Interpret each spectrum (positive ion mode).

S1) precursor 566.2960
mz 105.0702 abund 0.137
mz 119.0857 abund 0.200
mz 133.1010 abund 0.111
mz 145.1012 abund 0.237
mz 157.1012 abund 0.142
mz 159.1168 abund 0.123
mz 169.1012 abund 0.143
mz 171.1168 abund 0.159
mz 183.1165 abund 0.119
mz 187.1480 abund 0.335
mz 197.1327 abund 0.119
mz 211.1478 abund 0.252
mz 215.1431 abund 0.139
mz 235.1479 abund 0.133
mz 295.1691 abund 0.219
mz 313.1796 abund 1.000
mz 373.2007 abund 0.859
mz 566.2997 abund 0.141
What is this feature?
C29H44NO10+; most likely C29H40O10 as [M+NH4]+. No structure assigned. Estimated probability 0.95. Energy setting: 27.5.

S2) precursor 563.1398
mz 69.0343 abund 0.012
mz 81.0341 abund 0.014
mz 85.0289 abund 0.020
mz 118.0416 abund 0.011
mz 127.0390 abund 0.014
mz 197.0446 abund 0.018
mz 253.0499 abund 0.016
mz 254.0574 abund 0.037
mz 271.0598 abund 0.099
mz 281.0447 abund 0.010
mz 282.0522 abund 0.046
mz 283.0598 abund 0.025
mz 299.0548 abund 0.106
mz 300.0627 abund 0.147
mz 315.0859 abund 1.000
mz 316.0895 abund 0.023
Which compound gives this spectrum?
C26H27O14+; most likely C26H26O14 as [M+H]+. No structure assigned. Likely class: Isoflavonoids. Estimated probability 0.98. Energy setting: 27.5.

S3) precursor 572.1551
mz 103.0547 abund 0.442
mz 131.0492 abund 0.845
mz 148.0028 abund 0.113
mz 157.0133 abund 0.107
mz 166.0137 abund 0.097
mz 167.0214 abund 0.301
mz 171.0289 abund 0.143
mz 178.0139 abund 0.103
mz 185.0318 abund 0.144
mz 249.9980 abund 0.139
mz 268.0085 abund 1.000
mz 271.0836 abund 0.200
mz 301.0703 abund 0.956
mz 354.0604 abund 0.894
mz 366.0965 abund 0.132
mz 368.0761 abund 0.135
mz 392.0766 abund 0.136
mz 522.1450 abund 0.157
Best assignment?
Formula C31H25NO10 ([M+H]+), rings plus double bonds: 20. No structure assigned. Energy setting: 27.5.

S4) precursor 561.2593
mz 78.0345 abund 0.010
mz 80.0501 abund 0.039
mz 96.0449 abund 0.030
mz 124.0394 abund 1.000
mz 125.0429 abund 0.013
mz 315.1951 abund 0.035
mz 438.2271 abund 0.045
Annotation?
C32H37N2O7+; most likely C32H36N2O7 as [M+H]+. No structure assigned. Likely class: Prenol lipids. Estimated probability 0.99. Energy setting: 27.5.
Ranked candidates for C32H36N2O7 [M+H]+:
- CC1=CCC(OC(=O)c2cccnc2)C2C1(C)C(OC(=O)c1cccnc1)CC1(C)OC3(CCC21C)COC(=O)C3 (0.13)
- CC1=CCCC2C1(C)C(OC(=O)c1cccnc1)C(OC(=O)c1cccnc1)C1(C)OC3(CCC21C)COC(=O)C3 (in silico) (0.04)
- other (0.83)

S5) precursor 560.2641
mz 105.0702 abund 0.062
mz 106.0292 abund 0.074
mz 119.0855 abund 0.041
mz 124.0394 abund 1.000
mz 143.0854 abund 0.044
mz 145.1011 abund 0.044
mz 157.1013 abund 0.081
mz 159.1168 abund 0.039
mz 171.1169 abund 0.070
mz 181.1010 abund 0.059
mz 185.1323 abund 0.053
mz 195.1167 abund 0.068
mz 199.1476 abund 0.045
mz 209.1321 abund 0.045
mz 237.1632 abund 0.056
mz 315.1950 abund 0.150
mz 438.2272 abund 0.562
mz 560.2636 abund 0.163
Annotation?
C33H38NO7+; most likely C33H37NO7 as [M+H]+. No structure assigned. Likely class: Prenol lipids. Estimated probability 0.95. Energy setting: 27.5.

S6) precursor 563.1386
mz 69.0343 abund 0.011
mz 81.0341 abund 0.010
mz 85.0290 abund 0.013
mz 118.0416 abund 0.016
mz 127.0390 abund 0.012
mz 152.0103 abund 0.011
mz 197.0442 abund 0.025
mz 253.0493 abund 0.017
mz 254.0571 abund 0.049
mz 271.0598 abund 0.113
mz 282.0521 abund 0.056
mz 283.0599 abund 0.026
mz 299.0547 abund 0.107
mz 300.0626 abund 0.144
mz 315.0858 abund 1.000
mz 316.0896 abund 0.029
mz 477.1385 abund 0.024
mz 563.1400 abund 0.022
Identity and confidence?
C26H27O14+; most likely C26H26O14 as [M+H]+. No structure assigned. Likely class: Isoflavonoids. Estimated probability 0.98. Energy setting: 27.5.

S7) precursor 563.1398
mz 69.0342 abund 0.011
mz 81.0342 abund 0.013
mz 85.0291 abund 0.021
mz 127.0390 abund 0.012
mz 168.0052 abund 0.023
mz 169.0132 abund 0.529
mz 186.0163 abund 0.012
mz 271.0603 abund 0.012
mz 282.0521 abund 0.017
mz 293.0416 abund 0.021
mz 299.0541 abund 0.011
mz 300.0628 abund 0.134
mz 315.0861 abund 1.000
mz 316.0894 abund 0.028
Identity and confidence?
C26H27O14+; most likely C26H26O14 as [M+H]+. No structure assigned. Likely class: Isoflavonoids. Estimated probability 0.95. Energy setting: 27.5.

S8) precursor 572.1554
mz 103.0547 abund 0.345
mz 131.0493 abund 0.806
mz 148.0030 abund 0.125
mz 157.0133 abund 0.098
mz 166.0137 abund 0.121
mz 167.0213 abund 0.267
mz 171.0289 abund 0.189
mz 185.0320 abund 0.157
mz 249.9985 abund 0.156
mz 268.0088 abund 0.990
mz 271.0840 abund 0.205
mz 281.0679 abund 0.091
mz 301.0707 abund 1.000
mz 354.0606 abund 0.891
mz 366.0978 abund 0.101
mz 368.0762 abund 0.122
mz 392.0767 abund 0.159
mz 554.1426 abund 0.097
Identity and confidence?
Main product ions: 354.0606 C18H12NO7+, 301.0707 C16H13O6+, 268.0088 C10H6NO8+, 171.0289 C7H7O5+, 131.0493 C9H7O+, 103.0547 C8H7+. Formula only (level 4): C31H25NO10, [M+H]+. Energy setting: 27.5.

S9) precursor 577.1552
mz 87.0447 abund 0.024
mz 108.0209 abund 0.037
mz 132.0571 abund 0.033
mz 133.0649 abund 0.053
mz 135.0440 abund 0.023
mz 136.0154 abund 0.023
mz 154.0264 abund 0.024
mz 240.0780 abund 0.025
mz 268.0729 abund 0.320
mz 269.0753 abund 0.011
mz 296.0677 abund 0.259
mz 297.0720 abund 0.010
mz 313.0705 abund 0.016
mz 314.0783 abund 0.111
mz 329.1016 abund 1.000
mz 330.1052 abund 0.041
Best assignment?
C27H29O14+; most likely C27H28O14 as [M+H]+. No structure assigned. Estimated probability 0.93. Energy setting: 27.5.

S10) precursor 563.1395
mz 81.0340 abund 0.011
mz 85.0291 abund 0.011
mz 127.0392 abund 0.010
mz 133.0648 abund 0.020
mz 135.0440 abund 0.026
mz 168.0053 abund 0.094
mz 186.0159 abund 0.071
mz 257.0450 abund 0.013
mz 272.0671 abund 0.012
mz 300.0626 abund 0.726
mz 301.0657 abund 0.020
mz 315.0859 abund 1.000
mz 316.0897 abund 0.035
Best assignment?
C26H27O14+; most likely C26H26O14 as [M+H]+. No structure assigned. Likely class: Isoflavonoids. Estimated probability 0.97. Energy setting: 27.5.

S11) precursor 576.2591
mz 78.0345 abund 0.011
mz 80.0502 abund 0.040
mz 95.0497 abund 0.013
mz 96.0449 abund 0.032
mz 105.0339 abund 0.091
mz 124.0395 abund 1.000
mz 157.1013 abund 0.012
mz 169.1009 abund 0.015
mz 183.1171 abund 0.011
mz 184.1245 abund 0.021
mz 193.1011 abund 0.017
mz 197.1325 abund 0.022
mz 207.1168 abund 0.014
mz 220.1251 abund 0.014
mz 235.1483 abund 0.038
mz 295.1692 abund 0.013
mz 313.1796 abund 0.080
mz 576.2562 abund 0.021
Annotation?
Fragments: 313.1796 C20H25O3+, 124.0395 C6H6NO2+, 105.0339 C7H5O+, 80.0502 C5H6N+. C33H38NO8+; most likely C33H37NO8 as [M+H]+. No structure assigned. Likely class: Prenol lipids. Estimated probability 0.96. Energy setting: 27.5.
Ranked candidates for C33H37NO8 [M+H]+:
- CC1=CCC(OC(=O)c2ccccc2)C2C1(C)C(OC(=O)c1cccnc1)C(O)C1(C)OC3(CCC21C)COC(=O)C3 (0.31)
- C=C1CCCC2C1(C)C(OC(=O)c1cccnc1)C(O)C1(C)OC3(COC(=O)C3)CC(OC(=O)c3ccccc3)C21C (0.06)
- scutehenanine C, C=C1CCCC2C1(C)C(OC(=O)c1ccccc1)C(O)C1(C)OC3(COC(=O)C3)CC(OC(=O)c3cccnc3)C21C (0.04)
- other (0.59)

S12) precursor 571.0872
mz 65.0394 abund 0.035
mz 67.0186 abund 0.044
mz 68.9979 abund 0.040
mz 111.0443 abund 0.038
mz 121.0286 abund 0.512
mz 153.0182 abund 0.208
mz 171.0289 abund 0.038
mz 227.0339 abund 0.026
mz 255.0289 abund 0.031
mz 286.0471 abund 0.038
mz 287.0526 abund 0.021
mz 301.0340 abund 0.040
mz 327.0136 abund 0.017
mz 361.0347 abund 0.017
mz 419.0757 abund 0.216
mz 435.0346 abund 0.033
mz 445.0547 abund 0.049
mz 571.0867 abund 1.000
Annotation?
C30H19O12+; most likely C30H18O12 as [M+H]+. No structure assigned. Estimated probability 0.99. Energy setting: 27.5.

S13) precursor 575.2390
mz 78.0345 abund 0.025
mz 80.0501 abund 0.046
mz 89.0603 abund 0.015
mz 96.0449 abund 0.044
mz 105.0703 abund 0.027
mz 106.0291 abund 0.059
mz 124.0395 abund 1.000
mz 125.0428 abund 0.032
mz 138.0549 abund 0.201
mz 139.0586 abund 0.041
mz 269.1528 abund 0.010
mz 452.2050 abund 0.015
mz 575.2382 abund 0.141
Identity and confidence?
Ion formula C32H35N2O8+; adduct and structure open. Estimated probability 0.99. Energy setting: 27.5.

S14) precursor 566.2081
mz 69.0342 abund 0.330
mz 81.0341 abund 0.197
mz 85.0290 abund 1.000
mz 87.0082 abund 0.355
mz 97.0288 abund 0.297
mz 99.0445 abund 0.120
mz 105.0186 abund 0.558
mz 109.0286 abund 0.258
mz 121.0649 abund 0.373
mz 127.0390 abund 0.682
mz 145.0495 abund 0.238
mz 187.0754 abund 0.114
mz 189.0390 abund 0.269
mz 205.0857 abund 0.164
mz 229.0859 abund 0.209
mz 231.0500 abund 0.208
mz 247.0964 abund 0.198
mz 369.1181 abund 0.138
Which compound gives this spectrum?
Fragment formulas: 127.0390 C6H7O3+, 121.0649 C8H9O+, 105.0186 C3H5O4+, 85.0290 C4H5O2+. C23H36NO15+; most likely C23H32O15 as [M+NH4]+. No structure assigned. Estimated probability 0.99. Energy setting: 27.5.

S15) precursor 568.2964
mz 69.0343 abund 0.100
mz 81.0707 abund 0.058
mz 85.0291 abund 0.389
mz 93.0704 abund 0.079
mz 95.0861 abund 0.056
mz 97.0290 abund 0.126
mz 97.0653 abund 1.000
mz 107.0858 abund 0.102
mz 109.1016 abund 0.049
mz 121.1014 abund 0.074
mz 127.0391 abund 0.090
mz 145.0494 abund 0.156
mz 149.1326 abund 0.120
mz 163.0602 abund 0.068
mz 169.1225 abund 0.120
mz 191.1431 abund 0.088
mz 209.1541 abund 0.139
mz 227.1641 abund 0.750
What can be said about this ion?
Fragment formulas: 227.1641 C13H23O3+, 145.0494 C6H9O4+, 97.0653 C6H9O+, 85.0291 C4H5O2+. C25H46NO13+; most likely C25H42O13 as [M+NH4]+. No structure assigned. Estimated probability 0.97. Energy setting: 27.5.

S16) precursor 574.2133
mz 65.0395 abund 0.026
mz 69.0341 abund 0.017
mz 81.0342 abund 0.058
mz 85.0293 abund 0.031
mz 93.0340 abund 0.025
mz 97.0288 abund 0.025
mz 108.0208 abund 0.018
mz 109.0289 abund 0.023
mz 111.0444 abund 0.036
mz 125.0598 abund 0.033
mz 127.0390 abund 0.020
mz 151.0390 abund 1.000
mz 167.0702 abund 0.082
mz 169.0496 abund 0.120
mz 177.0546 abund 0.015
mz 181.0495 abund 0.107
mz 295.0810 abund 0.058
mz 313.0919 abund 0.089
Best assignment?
C25H36NO14+; most likely C25H32O14 as [M+NH4]+. No structure assigned. Likely class: Tannins. Estimated probability 0.98. Energy setting: 27.5.

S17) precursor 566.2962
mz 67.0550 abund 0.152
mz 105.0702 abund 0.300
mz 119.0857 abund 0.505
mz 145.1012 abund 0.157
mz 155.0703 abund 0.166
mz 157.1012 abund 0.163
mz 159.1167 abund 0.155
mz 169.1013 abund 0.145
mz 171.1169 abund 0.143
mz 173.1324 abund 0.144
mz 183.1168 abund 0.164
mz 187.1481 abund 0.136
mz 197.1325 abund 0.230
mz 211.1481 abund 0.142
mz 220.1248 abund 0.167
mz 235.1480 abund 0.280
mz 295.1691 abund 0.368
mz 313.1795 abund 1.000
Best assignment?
Fragments: 313.1795 C20H25O3+, 295.1691 C20H23O2+, 119.0857 C9H11+, 105.0702 C8H9+. C29H44NO10+; most likely C29H40O10 as [M+NH4]+. No structure assigned. Estimated probability 0.95. Energy setting: 27.5.

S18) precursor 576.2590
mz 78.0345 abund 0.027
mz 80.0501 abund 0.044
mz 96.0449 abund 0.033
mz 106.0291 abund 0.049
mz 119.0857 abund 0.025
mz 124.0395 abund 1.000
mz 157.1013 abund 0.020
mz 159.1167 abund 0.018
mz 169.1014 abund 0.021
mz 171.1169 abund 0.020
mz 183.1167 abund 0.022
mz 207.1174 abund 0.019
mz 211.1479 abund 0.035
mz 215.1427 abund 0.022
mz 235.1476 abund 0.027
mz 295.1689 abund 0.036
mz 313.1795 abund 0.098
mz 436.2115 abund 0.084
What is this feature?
C33H38NO8+; most likely C33H37NO8 as [M+H]+. No structure assigned. Likely class: Prenol lipids. Estimated probability 0.92. Energy setting: 27.5.
Ranked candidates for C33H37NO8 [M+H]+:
- CC1=CCC(OC(=O)c2ccccc2)C2C1(C)C(OC(=O)c1cccnc1)C(O)C1(C)OC3(CCC21C)COC(=O)C3 (0.31)
- C=C1CCCC2C1(C)C(OC(=O)c1cccnc1)C(O)C1(C)OC3(COC(=O)C3)CC(OC(=O)c3ccccc3)C21C (0.06)
- scutehenanine C, C=C1CCCC2C1(C)C(OC(=O)c1ccccc1)C(O)C1(C)OC3(COC(=O)C3)CC(OC(=O)c3cccnc3)C21C (0.04)
- other (0.59)

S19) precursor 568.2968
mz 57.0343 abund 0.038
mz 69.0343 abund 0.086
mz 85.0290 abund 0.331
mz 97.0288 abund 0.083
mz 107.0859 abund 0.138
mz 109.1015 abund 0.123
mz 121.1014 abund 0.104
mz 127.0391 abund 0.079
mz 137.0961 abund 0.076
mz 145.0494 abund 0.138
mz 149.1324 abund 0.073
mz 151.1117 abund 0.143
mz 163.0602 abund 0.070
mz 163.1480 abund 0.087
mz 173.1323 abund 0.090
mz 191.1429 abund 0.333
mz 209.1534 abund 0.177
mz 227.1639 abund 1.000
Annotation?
Assigned ions: 227.1639 C13H23O3+, 209.1534 C13H21O2+, 191.1429 C13H19O+, 85.0290 C4H5O2+. C25H46NO13+; most likely C25H42O13 as [M+NH4]+. No structure assigned. Estimated probability 0.99. Energy setting: 27.5.

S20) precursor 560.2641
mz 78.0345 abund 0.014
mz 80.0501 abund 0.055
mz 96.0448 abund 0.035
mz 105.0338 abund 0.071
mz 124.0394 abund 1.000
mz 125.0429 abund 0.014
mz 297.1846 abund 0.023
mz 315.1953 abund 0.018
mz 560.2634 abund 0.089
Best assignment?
Ion formula C33H38NO7+; adduct and structure open. Likely class: Prenol lipids. Estimated probability 1.00. Energy setting: 27.5.

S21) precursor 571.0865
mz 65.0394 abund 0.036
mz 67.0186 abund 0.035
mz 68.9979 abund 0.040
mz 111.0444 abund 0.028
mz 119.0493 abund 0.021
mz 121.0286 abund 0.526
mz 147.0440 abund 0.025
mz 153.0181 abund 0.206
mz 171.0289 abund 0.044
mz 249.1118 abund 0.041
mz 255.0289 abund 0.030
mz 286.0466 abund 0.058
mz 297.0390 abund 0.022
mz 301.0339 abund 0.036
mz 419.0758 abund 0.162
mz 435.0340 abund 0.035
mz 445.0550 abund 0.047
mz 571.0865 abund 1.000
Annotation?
C30H19O12+; most likely C30H18O12 as [M+H]+. No structure assigned. Estimated probability 0.99. Energy setting: 27.5.

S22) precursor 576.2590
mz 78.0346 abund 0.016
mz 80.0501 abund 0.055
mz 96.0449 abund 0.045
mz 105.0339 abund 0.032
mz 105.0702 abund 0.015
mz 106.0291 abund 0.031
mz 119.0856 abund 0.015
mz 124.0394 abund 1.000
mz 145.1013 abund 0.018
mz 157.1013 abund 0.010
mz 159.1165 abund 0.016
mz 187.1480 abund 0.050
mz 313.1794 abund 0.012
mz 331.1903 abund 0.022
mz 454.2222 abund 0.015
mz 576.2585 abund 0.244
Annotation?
Main product ions: 187.1480 C14H19+, 124.0394 C6H6NO2+, 96.0449 C5H6NO+, 80.0501 C5H6N+. Ion formula C33H38NO8+; adduct and structure open. Likely class: Prenol lipids. Estimated probability 1.00. Energy setting: 27.5.

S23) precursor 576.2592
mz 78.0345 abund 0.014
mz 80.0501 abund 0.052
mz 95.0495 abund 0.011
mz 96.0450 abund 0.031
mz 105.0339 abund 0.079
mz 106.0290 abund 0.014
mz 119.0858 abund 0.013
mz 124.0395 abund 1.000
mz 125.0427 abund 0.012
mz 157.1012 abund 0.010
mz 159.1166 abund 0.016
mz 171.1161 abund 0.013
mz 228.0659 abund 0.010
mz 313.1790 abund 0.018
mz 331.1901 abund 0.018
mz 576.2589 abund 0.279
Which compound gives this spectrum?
Ion formula C33H38NO8+; adduct and structure open. Likely class: Prenol lipids. Estimated probability 1.00. Energy setting: 27.5.

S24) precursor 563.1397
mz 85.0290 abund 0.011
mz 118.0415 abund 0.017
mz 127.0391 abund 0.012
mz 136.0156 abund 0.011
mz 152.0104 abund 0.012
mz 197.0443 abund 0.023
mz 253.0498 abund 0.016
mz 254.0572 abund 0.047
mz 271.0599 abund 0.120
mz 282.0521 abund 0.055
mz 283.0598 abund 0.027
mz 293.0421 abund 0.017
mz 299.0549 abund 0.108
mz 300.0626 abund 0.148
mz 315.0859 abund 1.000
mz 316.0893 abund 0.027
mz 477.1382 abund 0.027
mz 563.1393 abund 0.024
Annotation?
Fragments: 315.0859 C17H15O6+, 299.0549 C16H11O6+, 271.0599 C15H11O5+. C26H27O14+; most likely C26H26O14 as [M+H]+. No structure assigned. Likely class: Isoflavonoids. Estimated probability 0.98. Energy setting: 27.5.

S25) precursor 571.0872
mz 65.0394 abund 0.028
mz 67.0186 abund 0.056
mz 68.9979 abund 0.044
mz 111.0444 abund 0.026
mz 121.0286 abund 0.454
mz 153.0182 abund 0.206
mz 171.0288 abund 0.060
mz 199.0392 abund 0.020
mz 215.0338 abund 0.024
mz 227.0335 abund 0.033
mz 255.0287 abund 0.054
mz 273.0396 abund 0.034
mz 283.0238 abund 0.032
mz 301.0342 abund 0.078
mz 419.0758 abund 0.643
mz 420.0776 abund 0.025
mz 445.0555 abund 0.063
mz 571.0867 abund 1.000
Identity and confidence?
C30H19O12+; most likely C30H18O12 as [M+H]+. No structure assigned. Estimated probability 0.99. Energy setting: 27.5.

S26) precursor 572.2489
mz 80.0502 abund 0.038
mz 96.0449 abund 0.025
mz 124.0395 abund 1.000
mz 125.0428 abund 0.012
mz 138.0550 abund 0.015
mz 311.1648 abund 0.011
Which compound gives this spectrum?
Ion formula C30H38NO10+; adduct and structure open. Estimated probability 0.99. Energy setting: 27.5.

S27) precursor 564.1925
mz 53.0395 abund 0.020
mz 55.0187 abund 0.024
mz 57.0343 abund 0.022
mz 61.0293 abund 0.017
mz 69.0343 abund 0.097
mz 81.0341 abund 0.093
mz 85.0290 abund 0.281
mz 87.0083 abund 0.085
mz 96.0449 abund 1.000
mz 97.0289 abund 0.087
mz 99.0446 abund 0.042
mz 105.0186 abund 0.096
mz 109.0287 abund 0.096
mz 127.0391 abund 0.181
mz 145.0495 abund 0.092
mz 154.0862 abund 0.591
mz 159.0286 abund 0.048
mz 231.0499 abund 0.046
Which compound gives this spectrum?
Fragment formulas: 154.0862 C8H12NO2+, 127.0391 C6H7O3+, 85.0290 C4H5O2+, 69.0343 C4H5O+. Level 4: C23H34NO15+. Energy setting: 27.5.

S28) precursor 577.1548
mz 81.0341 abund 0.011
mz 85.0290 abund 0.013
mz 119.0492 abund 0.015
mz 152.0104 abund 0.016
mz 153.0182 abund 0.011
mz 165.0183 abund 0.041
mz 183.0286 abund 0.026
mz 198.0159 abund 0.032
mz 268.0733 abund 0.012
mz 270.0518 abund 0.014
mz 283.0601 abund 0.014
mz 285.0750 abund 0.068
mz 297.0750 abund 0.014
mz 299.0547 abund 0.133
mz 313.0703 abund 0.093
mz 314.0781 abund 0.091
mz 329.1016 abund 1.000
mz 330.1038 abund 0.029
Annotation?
Main product ions: 329.1016 C18H17O6+, 299.0547 C16H11O6+. C27H29O14+; most likely C27H28O14 as [M+H]+. No structure assigned. Estimated probability 0.96. Energy setting: 27.5.

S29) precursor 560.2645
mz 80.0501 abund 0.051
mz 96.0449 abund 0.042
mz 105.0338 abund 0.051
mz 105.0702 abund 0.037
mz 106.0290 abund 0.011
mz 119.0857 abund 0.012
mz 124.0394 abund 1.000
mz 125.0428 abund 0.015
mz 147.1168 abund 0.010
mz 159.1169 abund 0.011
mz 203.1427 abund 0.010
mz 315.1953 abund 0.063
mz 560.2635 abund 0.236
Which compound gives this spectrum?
C33H38NO7+; most likely C33H37NO7 as [M+H]+. No structure assigned. Likely class: Prenol lipids. Estimated probability 0.97. Energy setting: 27.5.

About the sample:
Organism listed for the study: Scutellaria barbata
MS platform: Q Exactive
Study: Reference metabolome of Scutellaria barbata, several tissues, redundant spectra removed
